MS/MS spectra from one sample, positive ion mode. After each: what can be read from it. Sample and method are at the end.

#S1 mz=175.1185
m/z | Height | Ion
55.0292 | 2 | 
60.0554 | 54 | 
70.0648 | 50 | C4H8N+
72.0811 | 3 | C4H10N+
98.0597 | 2 | 
114.1024 | 2 | C5H12N3+ (loss of CH3NO2)
116.0705 | 36 | C5H10NO2+ from *CCCC(N)C(=O)O
130.0971 | 15 | C5H12N3O+ (loss of CH3NO)
157.1082 | 3 | C6H13N4O+ (loss of H2O)
158.0925 | 18 | C6H12N3O2+ (loss of NH3)
159.0984 | 2 | 
175.1183 | 100 | C6H15N4O2+ (precursor)
Annotation?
C6H14N4O2, seen as [M+H]+. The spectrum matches Arginine, N=C(N)NCCCC(N)C(=O)O (MSI level 2). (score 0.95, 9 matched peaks). RT 85 s.

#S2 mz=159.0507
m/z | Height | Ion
44.0124 | 8 | 
61.0393 | 100 | 
72.0804 | 3 | 
73.0391 | 35 | C2H5N2O+ (loss of C2H2N2O2)
88.0498 | 9 | 
99.0186 | 42 | C3H3N2O2+ (loss of CH4N2O)
114.0301 | 5 | 
116.0457 | 20 | C3H6N3O2+ (loss of HNCO)
Which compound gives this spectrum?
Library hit: Allantoin; C4H6N4O3; [M+H]+; C(=N)(O)NC1N=C(O)N=C1O. The spectrum does not separate it from allantonin (NC(=O)Nc1[nH]c(=O)[nH]c1O). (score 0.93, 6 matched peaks). RT 96 s.

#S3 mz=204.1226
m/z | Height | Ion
42.0335 | 5 | 
43.0171 | 20 | C2H3O+
57.0331 | 17 | C3H5O+
60.0805 | 7 | C3H10N+ protonated trimethylamine
85.0283 | 100 | C4H5O2+ acylcarnitine marker
What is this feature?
[M]+ of Acetylcarnitine (C9H18NO4); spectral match. CC(=O)OC(CC(=O)O)C[N+](C)(C)C. RT 123 s.

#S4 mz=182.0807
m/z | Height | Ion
67.0548 | 7 | C5H7+
69.0686 | 4 | 
76.0391 | 12 | C2H6NO2+
77.0391 | 23 | C6H5+
80.9429 | 10 | 
91.0543 | 94 | C7H7+ (loss of C2H5NO3)
94.0641 | 18 | C6H8N+ (loss of C3H4O3)
95.0490 | 29 | C6H7O+ (loss of C3H5NO2)
103.0553 | 13 | 
109.0646 | 11 | C7H9O+ (loss of C2H3NO2)
110.0589 | 4 | 
119.0486 | 100 | C8H7O+ (loss of CH5NO2)
121.0654 | 14 | C8H9O+ (loss of CH3NO2)
122.0593 | 55 | C7H8NO+ (loss of C2H4O2)
123.0434 | 72 | C7H7O2+ (loss of C2H5NO)
136.0046 | 4 | 
136.0752 | 52 | C8H10NO+ (loss of CH2O2)
147.0434 | 22 | C9H7O2+ (loss of H2O + NH3)
150.0549 | 44 | C8H8NO2+ (loss of CH4O)
What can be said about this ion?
The ion is C9H12NO3+. RT 126 s.

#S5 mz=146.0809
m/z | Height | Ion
41.0380 | 34 | C3H5+
43.0176 | 36 | C2H3O+
58.0648 | 31 | C3H8N+ (loss of C3H4O3)
69.0332 | 33 | C4H5O+ (loss of C2H7NO2)
74.0590 | 6 | C3H8NO+ (loss of C3H4O2)
86.0600 | 100 | C4H8NO+ (loss of C2H4O2)
Identity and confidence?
Ion C6H12NO3+, likely [M+H]+ of C6H11NO3; structure open. RT 129 s.
Possible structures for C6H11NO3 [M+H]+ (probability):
4-acetamidobutanoate, CC(=O)NCCCC(=O)O (0.28)
none of these (0.72)

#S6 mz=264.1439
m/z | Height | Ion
41.0382 | 13 | C3H5+
43.0174 | 23 | C2H3O+
53.0379 | 10 | C4H5+
55.0181 | 9 | C3H3O+
56.0489 | 8 | C3H6N+
68.0493 | 15 | C4H6N+
69.0334 | 33 | C4H5O+
70.0651 | 15 | C4H8N+
71.0495 | 10 | C4H7O+
72.0439 | 8 | C3H6NO+
81.0330 | 10 | C5H5O+
82.0292 | 12 | C4H4NO+
82.0650 | 22 | C5H8N+
84.0446 | 43 | C4H6NO+
96.0444 | 100 | C5H6NO+
97.0286 | 14 | C5H5O2+
98.0601 | 10 | C5H8NO+
109.0297 | 9 | 
113.0474 | 8 | 
126.0544 | 18 | C6H8NO2+
138.0552 | 35 | C7H8NO2+
144.0661 | 9 | C6H10NO3+
What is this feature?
Ion C11H22NO6+, likely [M+H]+ of C11H21NO6; structure open. RT 138 s.
Possible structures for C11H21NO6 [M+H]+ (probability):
CC(=O)NC1C(OC(C)C)OC(CO)C(O)C1O (0.11)
CCCOC1OC(CO)C(O)C(O)C1NC(C)=O (0.07)
CC(=O)NC1C(O)OC(CO)C(O)C1OC(C)C (0.04)
none of these (0.78)

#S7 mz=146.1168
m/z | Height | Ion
41.0369 | 29 | 
55.9336 | 8 | 
58.0642 | 35 | C3H8N+ (loss of C4H8O2)
60.0437 | 7 | C2H6NO+ (loss of C5H10O)
69.0690 | 30 | C5H9+ (loss of C2H7NO2)
70.9524 | 7 | 
71.9307 | 5 | 
72.0421 | 19 | 
72.0538 | 7 | 
86.0595 | 20 | C4H8NO+ (loss of C3H8O)
86.0962 | 91 | C5H12N+ (loss of C2H4O2)
87.0790 | 22 | 
89.9338 | 25 | 
100.0748 | 10 | C5H10NO+ (loss of C2H6O)
104.0700 | 8 | C4H10NO2+ (loss of C3H6)
104.1057 | 35 | 
104.1276 | 4 | 
128.1063 | 100 | C7H14NO+ (loss of H2O)
139.8794 | 3 | 
146.1144 | 27 | 
What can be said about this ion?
The ion is C7H16NO2+. RT 145 s.

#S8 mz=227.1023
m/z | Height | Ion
70.0649 | 46 | C4H8N+
84.0437 | 4 | 
86.0954 | 3 | 
116.0702 | 17 | C5H10NO2+
181.0975 | 26 | C9H13N2O2+ (loss of CH2O2)
209.0919 | 100 | C10H13N2O3+ (loss of H2O)
210.0747 | 4 | 
227.1026 | 23 | C10H15N2O4+ (precursor)
Best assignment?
Ion C10H15N2O4+, likely [M+H]+ of C10H14N2O4; structure open. RT 152 s.

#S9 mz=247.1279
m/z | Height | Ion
70.0276 | 11 | C3H4NO+
74.0231 | 4 | 
75.0259 | 7 | 
86.0958 | 52 | C5H12N+
88.0369 | 4 | 
115.0479 | 4 | 
118.0867 | 11 | C5H12NO2+
128.0322 | 6 | 
132.1012 | 31 | C6H14NO2+
155.1173 | 9 | C8H15N2O+ (loss of C2H4O4)
160.0754 | 7 | 
201.1005 | 12 | 
201.1232 | 100 | C9H17N2O3+ (loss of CH2O2)
204.0625 | 7 | 
247.1285 | 18 | C10H19N2O5+ (precursor)
Best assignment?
Ion C10H19N2O5+, likely [M+H]+ of C10H18N2O5; structure open. RT 153 s.
Possible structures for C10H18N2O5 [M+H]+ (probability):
beta-Aspartylleucine, CC(C)CC(NC(=O)CC(N)C(=O)O)C(=O)O (0.43)
Asp-Ile, CCC(C)C(NC(=O)C(N)CC(=O)O)C(=O)O (0.03)
none of these (0.54)

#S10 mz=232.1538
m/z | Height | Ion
57.0329 | 4 | 
60.0808 | 6 | C3H10N+
85.0286 | 63 | C4H5O2+
137.9616 | 3 | 
143.0346 | 3 | 
144.1002 | 2 | 
172.9329 | 2 | 
173.0812 | 35 | C8H13O4+ (loss of C3H9N)
176.9443 | 2 | 
232.1544 | 100 | C11H22NO4+ (precursor)
Annotation?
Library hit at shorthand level: CAR 4:0 | C11H22NO4 | [M]+. The spectrum gives chain length, not branching or attachment site. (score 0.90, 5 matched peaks). RT 162 s.

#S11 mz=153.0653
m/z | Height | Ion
69.0338 | 16 | C4H5O+ (loss of C3H4N2O)
71.9396 | 13 | 
81.0324 | 18 | C5H5O+ (loss of C2H4N2O)
82.0651 | 36 | C5H8N+ (loss of C2HNO2)
107.0595 | 28 | C6H7N2+ (loss of CH2O2)
108.0662 | 5 | 
109.0761 | 100 | C6H9N2+ (loss of CO2)
112.0042 | 7 | 
135.0537 | 5 | 
136.0399 | 6 | C7H6NO2+ (loss of NH3)
138.0512 | 9 | 
153.0658 | 74 | C7H9N2O2+ (precursor)
Identity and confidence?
Ion C7H9N2O2+, likely [M+H]+ of C7H8N2O2; structure open. RT 168 s.
Possible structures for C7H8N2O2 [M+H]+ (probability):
3,5-diaminobenzoic acid, Nc1cc(N)cc(C(=O)O)c1 (0.30)
NC(C(=O)O)c1cccnc1 (0.04)
none of these (0.66)

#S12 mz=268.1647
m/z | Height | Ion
70.0651 | 9 | C4H8N+
84.0811 | 12 | C5H10N+
125.0711 | 20 | C6H9N2O+
126.0909 | 10 | C7H12NO+
153.1363 | 3 | 
167.0804 | 4 | 
181.1317 | 6 | 
209.1285 | 100 | C11H17N2O2+ (loss of C2H5NO)
226.1553 | 27 | C11H20N3O2+ (loss of C2H2O)
227.1560 | 3 | 
268.1635 | 4 | C13H22N3O3+ (precursor)
Which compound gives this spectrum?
Ion C13H22N3O3+, likely [M+H]+ of C13H21N3O3; structure open. Class: Carboxylic acids and derivatives. RT 176 s.
Possible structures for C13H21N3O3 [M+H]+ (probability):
CC(=O)NCCCCC1NC(=O)C2CCCN2C1=O (in silico) (0.21)
none of these (0.79)

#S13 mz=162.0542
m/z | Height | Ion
51.0228 | 15 | C4H3+
63.0227 | 28 | C5H3+ (loss of C4H5NO2)
66.0459 | 6 | 
77.0383 | 74 | C6H5+ (loss of C3H3NO2)
79.0536 | 10 | C6H7+ (loss of C3HNO2)
89.0384 | 100 | C7H5+ (loss of C2H3NO2)
90.0328 | 5 | C6H4N+ (loss of C3H4O2)
93.0573 | 10 | 
94.0400 | 5 | 
104.0481 | 4 | 
105.0333 | 11 | C7H5O+ (loss of C2H3NO)
116.0497 | 26 | C8H6N+ (loss of CH2O2)
Identity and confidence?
Ion C9H8NO2+, likely [M+H]+ of C9H7NO2; structure open. RT 187 s.
Possible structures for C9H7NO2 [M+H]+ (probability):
3,4-dihydroxyquinoline, Oc1cnc2ccccc2c1O (0.20)
3-hydroxy-1H-quinolin-2-one, O=c1[nH]c2ccccc2cc1O (0.08)
Jineol, Oc1cnc2c(O)cccc2c1 (0.05)
none of these (0.67)

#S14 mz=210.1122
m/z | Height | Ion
49.0110 | 14 | 
53.0382 | 46 | C4H5+
65.0386 | 4 | C5H5+
67.0539 | 39 | C5H7+
70.0654 | 17 | C4H8N+
76.9509 | 8 | 
77.0389 | 18 | C6H5+
78.0327 | 12 | C5H4N+
94.0640 | 100 | C6H8N+
106.0633 | 6 | 
122.0582 | 3 | 
125.1566 | 8 | 
126.0744 | 10 | 
Annotation?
The ion is C11H16NO3+. RT 195 s.
Possible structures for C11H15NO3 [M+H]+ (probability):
Cc1ncc(CO)c2c1OC(C)(C)OC2 (0.13)
ethyl 5-acetyl-2,4-dimethyl-1H-pyrrole-3-carboxylate, CCOC(=O)c1c(C)[nH]c(C(C)=O)c1C (0.06)
none of these (0.81)

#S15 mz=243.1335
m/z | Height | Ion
44.0491 | 10 | C2H6N+
55.0168 | 9 | C3H3O+
80.0498 | 10 | C5H6N+
84.0443 | 31 | C4H6NO+
84.0798 | 8 | C5H10N+
86.0961 | 100 | C5H12N+
111.1151 | 6 | 
114.0910 | 10 | C6H12NO+
126.9748 | 7 | 
126.9857 | 3 | 
141.0665 | 3 | 
184.0735 | 8 | 
197.1272 | 16 | C10H17N2O2+ (loss of CH2O2)
Identity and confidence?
Ion C11H19N2O4+, likely [M+H]+ of C11H18N2O4; structure open. Class: Carboxylic acids and derivatives. RT 203 s.
Possible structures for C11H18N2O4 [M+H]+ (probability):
CC(C)CC1NC(=O)C(CCC(=O)O)NC1=O (0.18)
none of these (0.82)

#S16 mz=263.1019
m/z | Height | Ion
130.0632 | 4 | 
157.0756 | 100 | C10H9N2+
158.0594 | 15 | C10H8NO+
172.0746 | 4 | 
175.0858 | 12 | C10H11N2O+ (loss of C3H4O3)
199.0865 | 14 | C12H11N2O+ (loss of CH2O2 + H2O)
203.0819 | 44 | C11H11N2O2+ (loss of C2H4O2)
217.0789 | 7 | 
217.0957 | 18 | C12H13N2O2+ (loss of CH2O2)
221.0926 | 56 | 
245.0917 | 21 | C13H13N2O3+ (loss of H2O)
263.1015 | 23 | C13H15N2O4+ (precursor)
What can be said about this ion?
Ion C13H15N2O4+, likely [M+H]+ of C13H14N2O4; structure open. RT 221 s.
Possible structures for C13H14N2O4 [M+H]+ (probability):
CC(=O)N1C(C(=O)O)CC2(O)c3ccccc3NC12 (0.40)
2-acetamido-3-(2-oxo-1,3-dihydroindol-3-yl)propanoic acid, CC(=O)NC(CC1C(=O)Nc2ccccc21)C(=O)O (0.16)
none of these (0.44)

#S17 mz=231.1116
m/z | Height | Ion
53.0378 | 4 | C4H5+
55.0542 | 8 | C4H7+
72.0807 | 16 | C4H10N+
74.0225 | 11 | C2H4NO2+
83.0604 | 15 | C4H7N2+
91.0528 | 5 | 
93.0565 | 13 | C6H7N+•
103.0550 | 7 | 
107.0496 | 22 | C7H7O+
116.0610 | 22 | C9H8+•
117.0582 | 19 | 
118.0649 | 25 | C8H8N+
130.0653 | 6 | C9H8N+
131.0723 | 11 | C9H9N+•
132.0413 | 8 | 
142.0629 | 10 | 
143.0728 | 100 | C10H9N+•
154.0644 | 18 | C11H8N+ (loss of C2H7NO2)
156.0796 | 21 | C11H10N+ (loss of C2H5NO2)
158.0965 | 13 | C11H12N+ (loss of C2H3NO2)
167.0705 | 8 | 
168.0797 | 21 | C12H10N+ (loss of CH5NO2)
Annotation?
Ion C13H15N2O2+, likely [M+H]+ of C13H14N2O2; structure open. RT 222 s.

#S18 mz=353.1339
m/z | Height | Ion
74.0606 | 8 | C3H8NO+
102.0548 | 52 | C4H8NO2+
105.0332 | 11 | C7H5O+
130.0495 | 3 | C5H8NO3+
140.0681 | 2 | 
168.0641 | 2 | 
178.0862 | 14 | C10H12NO2+
186.0751 | 5 | C8H12NO4+
206.0815 | 9 | C11H12NO3+
214.0703 | 2 | 
224.0918 | 69 | C11H14NO4+
231.0974 | 14 | C9H15N2O5+
290.1025 | 4 | C15H16NO5+ (loss of CH5NO2)
335.1258 | 2 | 
336.1088 | 10 | 
353.1347 | 100 | C16H21N2O7+ (precursor)
Best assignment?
Ion formula probably C16H21N2O7+. Class: Carboxylic acids and derivatives. RT 234 s.

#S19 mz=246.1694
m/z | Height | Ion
41.0378 | 35 | C3H5+
43.0534 | 24 | C3H7+
55.0176 | 11 | C3H3O+
55.0539 | 85 | C4H7+
56.0491 | 100 | C3H6N+
57.0529 | 9 | 
57.0695 | 12 | C4H9+
65.0384 | 9 | C5H5+
67.0536 | 39 | C5H7+
69.0694 | 67 | C5H9+
79.0546 | 25 | C6H7+
80.0563 | 9 | 
81.0697 | 41 | C6H9+
91.0538 | 15 | C7H7+
93.0701 | 12 | C7H9+
95.0498 | 9 | C6H7O+
95.0848 | 28 | C7H11+
105.0698 | 8 | C8H9+
109.1008 | 7 | C8H13+
112.1112 | 12 | C7H14N+
119.0861 | 11 | C9H11+
182.1547 | 9 | 
What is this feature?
The ion is C12H24NO4+. RT 240 s.

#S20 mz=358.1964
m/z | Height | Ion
69.0697 | 5 | C5H9+
86.0961 | 58 | C5H12N+
116.0705 | 100 | C5H10NO2+
171.1134 | 6 | 
197.1272 | 5 | C10H17N2O2+
199.1450 | 3 | 
225.1232 | 36 | C11H17N2O3+
229.1552 | 31 | 
243.1336 | 11 | C11H19N2O4+
358.1954 | 5 | C16H28N3O6+ (precursor)
Best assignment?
Ion C16H28N3O6+, likely [M+H]+ of C16H27N3O6; structure open. RT 240 s.
Possible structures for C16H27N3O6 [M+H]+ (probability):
CCC(C)C(NC(=O)C(CO)NC(C)=O)C(=O)N1CCCC1C(=O)O (in silico) (0.12)
none of these (0.88)

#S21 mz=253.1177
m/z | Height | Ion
42.0320 | 5 | 
79.0548 | 5 | C6H7+
110.0634 | 4 | 
119.0681 | 4 | 
134.0964 | 4 | 
147.0925 | 14 | 
161.1065 | 13 | C10H13N2+ (loss of C2H4O4)
175.0877 | 11 | 
207.1136 | 25 | 
217.0964 | 20 | C12H13N2O2+ (loss of 2 H2O)
235.1075 | 100 | C12H15N2O3+ (loss of H2O)
Identity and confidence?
Ion C12H17N2O4+, likely [M+H]+ of C12H16N2O4; structure open. RT 263 s.
Possible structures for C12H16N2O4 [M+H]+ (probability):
3-ethyl-2,5-pyrazinedipropanoic acid, CCc1nc(CCC(=O)O)cnc1CCC(=O)O (0.32)
Cc1nc(CCC(=O)O)c(C)nc1CCC(=O)O (0.13)
OCC1Cc2nc3c(nc2CO1)C(CO)OCC3 (0.05)
none of these (0.50)

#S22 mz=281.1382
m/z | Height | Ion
65.0370 | 5 | 
81.0699 | 6 | C6H9+
83.0512 | 6 | 
91.0552 | 8 | 
97.0644 | 11 | C6H9O+
121.0647 | 10 | C8H9O+
125.0597 | 21 | C7H9O2+
139.0756 | 49 | C8H11O2+
143.0692 | 7 | C7H11O3+
149.0594 | 100 | C9H9O2+
165.0904 | 9 | C10H13O2+
173.0962 | 5 | C12H13O+
187.1137 | 6 | 
191.1047 | 16 | 
199.1114 | 9 | C14H15O+ (loss of CH6O4)
201.0911 | 7 | C13H13O2+ (loss of C2H8O3)
203.1067 | 9 | C13H15O2+ (loss of C2H6O3)
217.1225 | 14 | C14H17O2+ (loss of CH2O2 + H2O)
219.1007 | 31 | C13H15O3+ (loss of C2H6O2)
227.1050 | 26 | 
245.1161 | 42 | C15H17O3+ (loss of 2 H2O)
263.1261 | 15 | C15H19O4+ (loss of H2O)
What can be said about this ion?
Ion C15H21O5+, likely [M+H]+ of C15H20O5; structure open. RT 271 s.

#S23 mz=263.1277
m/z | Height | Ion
41.0364 | 30 | 
43.0173 | 76 | C2H3O+
43.0535 | 62 | C3H7+
53.0376 | 95 | C4H5+
55.0170 | 29 | C3H3O+
55.0539 | 57 | C4H7+
67.0535 | 69 | C5H7+
77.0392 | 67 | C6H5+
79.0532 | 49 | C6H7+
81.0699 | 79 | C6H9+
91.0544 | 100 | C7H7+
94.0403 | 53 | C6H6O+•
109.0627 | 28 | 
111.0438 | 28 | C6H7O2+
125.0582 | 26 | 
128.0628 | 47 | 
129.0688 | 40 | C10H9+
131.0455 | 28 | 
141.0705 | 33 | 
143.0860 | 34 | C11H11+
147.0807 | 34 | C10H11O+
156.0941 | 49 | 
What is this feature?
Ion C15H19O4+, likely [M+H]+ of C15H18O4; structure open. RT 275 s.

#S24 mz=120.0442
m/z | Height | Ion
65.0383 | 13 | C5H5+ (loss of C2HNO)
92.0496 | 69 | C6H6N+ (loss of CO)
120.0443 | 100 | C7H6NO+ (precursor)
What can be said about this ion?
Ion C7H6NO+, likely [M+H]+ of C7H5NO; structure open. RT 275 s.
Possible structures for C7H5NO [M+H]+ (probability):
2-Hydroxybenzonitrile, N#Cc1ccccc1O (0.48)
4-Hydroxybenzonitrile, N#Cc1ccc(O)cc1 (0.06)
Anthranil, c1ccc2nocc2c1 (0.05)
none of these (0.41)

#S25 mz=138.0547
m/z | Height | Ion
65.0383 | 33 | C5H5+ (loss of C2H3NO2)
81.9374 | 3 | 
92.0494 | 100 | C6H6N+ (loss of CH2O2)
120.0444 | 78 | C7H6NO+ (loss of H2O)
Best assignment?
The ion is C7H8NO2+. RT 277 s.

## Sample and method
Organism: Aspergillus section Flavi
Mass spectrometer: Agilent Quadrupole Time-of-Flight LC/MS
Sample: extract: isopropanol:ethyl acetate (1:3) with 1% formic acid; medium: Czapek yeast agar (CYA); material: agar culture plugs; time: 7 days
Dataset: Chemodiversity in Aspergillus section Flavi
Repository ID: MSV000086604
